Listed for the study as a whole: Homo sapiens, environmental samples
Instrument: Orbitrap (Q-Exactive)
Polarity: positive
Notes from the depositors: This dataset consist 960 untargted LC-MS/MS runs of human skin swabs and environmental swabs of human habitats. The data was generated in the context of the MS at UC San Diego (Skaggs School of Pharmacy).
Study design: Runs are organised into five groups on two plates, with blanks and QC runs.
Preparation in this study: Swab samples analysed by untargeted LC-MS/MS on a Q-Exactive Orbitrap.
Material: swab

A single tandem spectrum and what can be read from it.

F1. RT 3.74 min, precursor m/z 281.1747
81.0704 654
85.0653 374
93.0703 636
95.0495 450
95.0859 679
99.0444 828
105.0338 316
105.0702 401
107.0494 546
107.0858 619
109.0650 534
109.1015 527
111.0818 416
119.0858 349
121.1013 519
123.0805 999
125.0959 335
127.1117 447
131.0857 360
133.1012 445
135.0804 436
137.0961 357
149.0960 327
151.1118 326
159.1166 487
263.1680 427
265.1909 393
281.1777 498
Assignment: Composition C16H25O4+; not identified further.
Fragment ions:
- 81.0704 = C6H9+
- 85.0653 = C5H9O+ (C11H16O3 lost)
- 93.0703 = C7H9+ (C9H16O4 lost)
- 95.0495 = C6H7O+ (C10H18O3 lost)
- 95.0859 = C7H11+ (C9H14O4 lost)
- 99.0444 = C5H7O2+ (C11H18O2 lost)
- 105.0338 = C7H5O+ (C9H20O3 lost)
- 105.0702 = C8H9+ (C8H16O4 lost)
- 107.0494 = C7H7O+ (C9H18O3 lost)
- 107.0858 = C8H11+ (C8H14O4 lost)
- 109.0650 = C7H9O+ (C9H16O3 lost)
- 109.1015 = C8H13+ (C8H12O4 lost)
- 119.0858 = C9H11+ (C7H14O4 lost)
- 127.1117 = C8H15O+ (C8H10O3 lost)
- 131.0857 = C10H11+ (C6H14O4 lost)
- 137.0961 = C9H13O+ (C7H12O3 lost)
- 151.1118 = C10H15O+ (C6H10O3 lost)
- 159.1166 = C12H15+ (C4H10O4 lost)
- 281.1777 = C16H25O4+ precursor
